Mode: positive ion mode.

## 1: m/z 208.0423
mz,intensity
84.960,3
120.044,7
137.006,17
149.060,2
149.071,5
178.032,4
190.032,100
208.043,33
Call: Composition C10H10NO2S+; not identified further. Class: Azoles. Estimated probability 0.96. It comes off at 5.5 min.
Peak assignments: 208.043 precursor | 190.032 C10H8NOS+ (H2O lost) | 137.006 C7H5OS+ (C3H5NO lost) | 120.044 C7H6NO+ (C3H4OS lost)

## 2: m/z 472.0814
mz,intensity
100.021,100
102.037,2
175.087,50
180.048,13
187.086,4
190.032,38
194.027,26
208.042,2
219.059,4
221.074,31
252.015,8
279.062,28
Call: Unknown. It comes off at 5.5 min.

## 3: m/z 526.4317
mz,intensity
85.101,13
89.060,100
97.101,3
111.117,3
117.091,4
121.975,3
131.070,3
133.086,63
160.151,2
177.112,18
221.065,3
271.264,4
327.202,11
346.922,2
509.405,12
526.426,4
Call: C27H60NO8+; most likely C27H56O8 as [M+NH4]+. No structure assigned. Class: Organooxygen compounds. Estimated probability 0.96. It comes off at 5.6 min.
Possible structures for C27H56O8 [M+NH4]+ (probability): CCCCCCCCCCCCCOCCOCCOCCOCCOCCOCCOCCO 19% | CCCCCCCCCCCC(C)OCCOCCOCCOCCOCCOCCOCCO (in silico) 10% | none of these 71%
Peak assignments: 526.426 precursor | 509.405 C27H57O8+ (NH3 lost) | 327.202 C14H31O8+ (C13H29N lost) | 117.091 C6H13O2+ | 85.101 C6H13+

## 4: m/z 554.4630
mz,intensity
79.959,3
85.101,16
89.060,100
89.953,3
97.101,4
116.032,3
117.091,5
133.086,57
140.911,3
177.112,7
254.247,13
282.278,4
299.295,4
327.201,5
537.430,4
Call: C29H64NO8+; most likely C29H60O8 as [M+NH4]+. No structure assigned. Class: Organooxygen compounds. Estimated probability 0.96. It comes off at 5.8 min.
Possible structures for C29H60O8 [M+NH4]+ (probability): CCCCCCCCCCCCCCCOCCOCCOCCOCCOCCOCCOCCO 48% | none of these 52%
Peak assignments: 327.201 C14H31O8+ | 254.247 C16H32NO+ | 117.091 C6H13O2+ | 85.101 C6H13+

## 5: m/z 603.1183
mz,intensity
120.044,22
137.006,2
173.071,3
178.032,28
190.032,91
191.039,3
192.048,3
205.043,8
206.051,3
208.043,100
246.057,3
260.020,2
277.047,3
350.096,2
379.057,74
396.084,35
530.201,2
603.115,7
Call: Not annotated. It comes off at 5.7 min.

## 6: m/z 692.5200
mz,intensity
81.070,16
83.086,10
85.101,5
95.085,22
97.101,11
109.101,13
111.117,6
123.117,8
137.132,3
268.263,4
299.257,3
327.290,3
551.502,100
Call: PE 32:0, C37H74NO8P, [M+H]+; phosphatidylethanolamine by its class-specific fragments. Only the total of carbons and double bonds is known. It comes off at 5.5 min.
Peak assignments: 551.502 C35H67O4+ (C2H8NO4P lost) | 123.117 C9H15+ | 111.117 C8H15+ | 109.101 C8H13+ | 97.101 C7H13+ | 95.085 C7H11+ | 85.101 C6H13+ | 83.086 C6H11+ | 81.070 C6H9+

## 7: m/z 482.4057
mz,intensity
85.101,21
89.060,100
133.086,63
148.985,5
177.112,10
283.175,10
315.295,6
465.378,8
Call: C25H56NO7+; most likely C25H52O7 as [M+NH4]+. No structure assigned. Class: Organooxygen compounds. Estimated probability 0.97. It comes off at 5.6 min.
Possible structures for C25H52O7 [M+NH4]+ (probability): CCCCCCCCCCCCCOCCOCCOCCOCCOCCOCCO 30% | CC(C)CCCCCCCCCCOCCOCCOCCOCCOCCOCCO 9% | none of these 61%
Peak assignments: 465.378 C25H53O7+ (NH3 lost) | 283.175 C12H27O7+ (C13H29N lost) | 85.101 C6H13+

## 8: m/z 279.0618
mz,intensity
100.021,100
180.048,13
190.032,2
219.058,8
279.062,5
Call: Ion formula probably C13H15N2OS2+. Estimated probability 0.61. It comes off at 5.7 min.
Peak assignments: 279.062 precursor | 219.058 C11H11N2OS+ (C2H4S lost) | 180.048 C9H10NOS+ (C4H5NS lost) | 100.021 C4H6NS+ (C9H9NOS lost)

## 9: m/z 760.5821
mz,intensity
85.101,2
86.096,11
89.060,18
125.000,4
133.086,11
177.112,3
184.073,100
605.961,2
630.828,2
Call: Lipid: PC 34:1 (C42H82NO8P, [M+H]+). It comes off at 5.6 min.
Peak assignments: 184.073 C5H15NO4P+ | 86.096 C5H12N+

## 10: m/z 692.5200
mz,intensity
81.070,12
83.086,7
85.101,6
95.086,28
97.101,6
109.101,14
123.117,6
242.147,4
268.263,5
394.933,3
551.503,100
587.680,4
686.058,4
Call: Lipid: PE 32:0 (C37H74NO8P, [M+H]+). Only the total of carbons and double bonds is known. It comes off at 7.7 min.
Peak assignments: 551.503 C35H67O4+ (C2H8NO4P lost) | 268.263 C17H34NO+ | 123.117 C9H15+ | 109.101 C8H13+ | 97.101 C7H13+ | 95.086 C7H11+ | 85.101 C6H13+ | 83.086 C6H11+ | 81.070 C6H9+

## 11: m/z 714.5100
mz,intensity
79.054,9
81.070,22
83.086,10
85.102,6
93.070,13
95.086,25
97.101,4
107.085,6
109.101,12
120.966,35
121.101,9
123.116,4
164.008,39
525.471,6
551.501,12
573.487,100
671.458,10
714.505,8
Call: [M+H]+ of PE 34:3, C39H72NO8P (rule-based lipid annotation). It comes off at 7.7 min.
Peak assignments: 714.505 precursor | 573.487 C37H65O4+ (C2H8NO4P lost) | 551.501 C35H67O4+ (C4H6NO4P lost) | 121.101 C9H13+ | 109.101 C8H13+ | 107.085 C8H11+ | 97.101 C7H13+ | 95.086 C7H11+ | 93.070 C7H9+ | 85.102 C6H13+ | 83.086 C6H11+ | 81.070 C6H9+ | 79.054 C6H7+

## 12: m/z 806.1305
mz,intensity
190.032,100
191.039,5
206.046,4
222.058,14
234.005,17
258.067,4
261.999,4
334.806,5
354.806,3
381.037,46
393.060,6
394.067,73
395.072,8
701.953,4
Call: Not annotated. It comes off at 5.6 min.

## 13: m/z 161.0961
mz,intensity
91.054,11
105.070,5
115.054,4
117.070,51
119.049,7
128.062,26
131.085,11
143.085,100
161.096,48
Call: Composition C11H13O+; not identified further. Estimated probability 1.00. It comes off at 5.5 min.
Peak assignments: 161.096 precursor | 143.085 C11H11+ (H2O lost) | 131.085 C10H11+ (CH2O lost) | 128.062 C10H8+• | 119.049 C8H7O+ (C3H6 lost) | 117.070 C9H9+ (C2H4O lost) | 105.070 C8H9+ (C3H4O lost) | 91.054 C7H7+ (C4H6O lost)

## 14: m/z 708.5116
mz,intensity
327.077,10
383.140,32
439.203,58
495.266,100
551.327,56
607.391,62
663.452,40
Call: Not annotated. It comes off at 7.6 min.

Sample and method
Species: Pseudomonas
Instrument: Q Exactive
This injection: fraction: 2
Project: Fractions Pseudomonas
Tags: Bioactivity guided fractionation
Repository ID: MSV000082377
